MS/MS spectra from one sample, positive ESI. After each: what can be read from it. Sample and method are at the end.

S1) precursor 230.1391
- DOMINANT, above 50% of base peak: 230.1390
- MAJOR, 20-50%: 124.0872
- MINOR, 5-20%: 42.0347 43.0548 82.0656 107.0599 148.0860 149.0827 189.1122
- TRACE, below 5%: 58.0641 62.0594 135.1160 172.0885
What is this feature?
Composition C12H16N5+; not identified further.
Annotated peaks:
m/z 230.1390 C12H16N5+ precursor
m/z 189.1122 C10H13N4+ (loss of C2H3N)
m/z 149.0827 C7H9N4+ (loss of C5H7N)
m/z 148.0860 C8H10N3+ (loss of C4H6N2)
m/z 124.0872 C6H10N3+
m/z 107.0599 C6H7N2+
m/z 82.0656 C5H8N+
m/z 58.0641 C3H8N+
m/z 43.0548 C3H7+
m/z 42.0347 C2H4N+

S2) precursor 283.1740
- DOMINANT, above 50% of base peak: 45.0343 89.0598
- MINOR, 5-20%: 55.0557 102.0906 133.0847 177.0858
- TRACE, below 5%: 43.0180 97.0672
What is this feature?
Hexaethylene glycol, OCCOCCOCCOCCOCCOCCO; C12H26O7, [M+H]+. No standard was run.
Possible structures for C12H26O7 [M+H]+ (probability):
Hexaethylene glycol, OCCOCCOCCOCCOCCOCCO, p=95%
none of these, p=5%
Annotated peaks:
m/z 133.0847 C6H13O3+
m/z 89.0598 C4H9O2+
m/z 45.0343 C2H5O+
m/z 43.0180 C2H3O+

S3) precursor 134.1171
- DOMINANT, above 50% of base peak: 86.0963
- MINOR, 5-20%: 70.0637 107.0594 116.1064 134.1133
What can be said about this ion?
Ion C6H16NO2+, likely [M+H]+ of C6H15NO2; structure open.
Annotated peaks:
m/z 116.1064 C6H14NO+ (loss of H2O)
m/z 86.0963 C5H12N+ (loss of CH4O2)

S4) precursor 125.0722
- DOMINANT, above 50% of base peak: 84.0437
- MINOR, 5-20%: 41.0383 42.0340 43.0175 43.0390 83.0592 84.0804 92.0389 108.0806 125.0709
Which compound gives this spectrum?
Composition C6H9N2O+; not identified further.
Annotated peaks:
m/z 125.0709 C6H9N2O+ precursor
m/z 84.0437 C4H6NO+ (loss of C2H3N)
m/z 83.0592 C4H7N2+ (loss of C2H2O)
m/z 43.0175 C2H3O+ (loss of C4H6N2)
m/z 42.0340 C2H4N+ (loss of C4H5NO)
m/z 41.0383 C3H5+ (loss of C3H4N2O)

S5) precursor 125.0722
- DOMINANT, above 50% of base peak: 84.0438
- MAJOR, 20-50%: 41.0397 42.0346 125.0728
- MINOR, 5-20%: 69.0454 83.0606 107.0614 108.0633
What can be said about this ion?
Composition C6H9N2O+; not identified further.
Annotated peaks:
m/z 84.0438 C4H6NO+ (loss of C2H3N)
m/z 83.0606 C4H7N2+ (loss of C2H2O)
m/z 69.0454 C3H5N2+ (loss of C3H4O)
m/z 42.0346 C2H4N+ (loss of C4H5NO)

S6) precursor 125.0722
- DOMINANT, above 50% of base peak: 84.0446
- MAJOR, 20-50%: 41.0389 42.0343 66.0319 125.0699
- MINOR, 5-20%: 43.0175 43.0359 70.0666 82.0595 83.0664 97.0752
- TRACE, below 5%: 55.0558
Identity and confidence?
Composition C6H9N2O+; not identified further.
Annotated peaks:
m/z 125.0699 C6H9N2O+ precursor
m/z 97.0752 C5H9N2+ (loss of CO)
m/z 84.0446 C4H6NO+ (loss of C2H3N)
m/z 43.0175 C2H3O+ (loss of C4H6N2)
m/z 42.0343 C2H4N+ (loss of C4H5NO)
m/z 41.0389 C3H5+ (loss of C3H4N2O)

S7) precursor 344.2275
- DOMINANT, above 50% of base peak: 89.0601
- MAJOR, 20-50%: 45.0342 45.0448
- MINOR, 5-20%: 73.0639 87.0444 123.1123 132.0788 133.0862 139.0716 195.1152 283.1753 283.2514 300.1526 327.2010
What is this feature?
heptaethylene glycol, OCCOCCOCCOCCOCCOCCOCCO; C14H30O8, [M+NH4]+. No standard was run.
Possible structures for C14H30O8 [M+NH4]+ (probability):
heptaethylene glycol, OCCOCCOCCOCCOCCOCCOCCO, p=93%
none of these, p=7%
Annotated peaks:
m/z 327.2010 C14H31O8+ (loss of NH3)
m/z 283.1753 C12H27O7+ (loss of C2H7NO)
m/z 133.0862 C6H13O3+
m/z 89.0601 C4H9O2+
m/z 87.0444 C4H7O2+
m/z 73.0639 C4H9O+
m/z 45.0342 C2H5O+

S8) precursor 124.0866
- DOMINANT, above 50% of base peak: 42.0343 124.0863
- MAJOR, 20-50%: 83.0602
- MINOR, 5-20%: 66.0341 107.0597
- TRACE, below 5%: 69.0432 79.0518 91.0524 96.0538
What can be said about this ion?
Composition C6H10N3+; not identified further.
Annotated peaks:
m/z 124.0863 C6H10N3+ precursor
m/z 107.0597 C6H7N2+ (loss of NH3)
m/z 83.0602 C4H7N2+ (loss of C2H3N)
m/z 66.0341 C4H4N+ (loss of C2H6N2)
m/z 42.0343 C2H4N+ (loss of C4H6N2)

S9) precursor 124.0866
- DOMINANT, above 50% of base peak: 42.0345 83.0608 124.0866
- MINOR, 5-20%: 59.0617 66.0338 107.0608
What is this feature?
Composition C6H10N3+; not identified further. Possibly formed in the source.
Annotated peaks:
m/z 124.0866 C6H10N3+ precursor
m/z 107.0608 C6H7N2+ (loss of NH3)
m/z 83.0608 C4H7N2+ (loss of C2H3N)
m/z 66.0338 C4H4N+ (loss of C2H6N2)
m/z 42.0345 C2H4N+ (loss of C4H6N2)

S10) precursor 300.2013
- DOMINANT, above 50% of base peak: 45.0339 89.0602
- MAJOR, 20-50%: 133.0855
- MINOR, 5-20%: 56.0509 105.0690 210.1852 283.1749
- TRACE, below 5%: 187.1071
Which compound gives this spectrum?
Hexaethylene glycol, OCCOCCOCCOCCOCCOCCO; C12H26O7, [M+NH4]+. No standard was run.
Possible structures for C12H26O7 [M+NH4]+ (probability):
Hexaethylene glycol, OCCOCCOCCOCCOCCOCCO, p=90%
none of these, p=10%
Annotated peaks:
m/z 283.1749 C12H27O7+ (loss of NH3)
m/z 133.0855 C6H13O3+
m/z 105.0690 C8H9+
m/z 89.0602 C4H9O2+
m/z 45.0339 C2H5O+

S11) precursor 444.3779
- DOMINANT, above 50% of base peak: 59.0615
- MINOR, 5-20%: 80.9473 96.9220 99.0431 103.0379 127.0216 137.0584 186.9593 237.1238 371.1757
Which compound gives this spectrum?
No annotation.

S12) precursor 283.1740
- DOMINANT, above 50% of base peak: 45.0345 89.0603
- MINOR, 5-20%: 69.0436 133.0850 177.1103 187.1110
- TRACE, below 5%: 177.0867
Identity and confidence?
Hexaethylene glycol, OCCOCCOCCOCCOCCOCCO; C12H26O7, [M+H]+. No standard was run.
Possible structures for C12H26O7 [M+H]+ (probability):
Hexaethylene glycol, OCCOCCOCCOCCOCCOCCO, p=95%
none of these, p=5%
Annotated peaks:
m/z 133.0850 C6H13O3+
m/z 89.0603 C4H9O2+
m/z 45.0345 C2H5O+

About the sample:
Organism: Homo sapiens
MS platform: 6545 Q-TOF LC/MS
Study: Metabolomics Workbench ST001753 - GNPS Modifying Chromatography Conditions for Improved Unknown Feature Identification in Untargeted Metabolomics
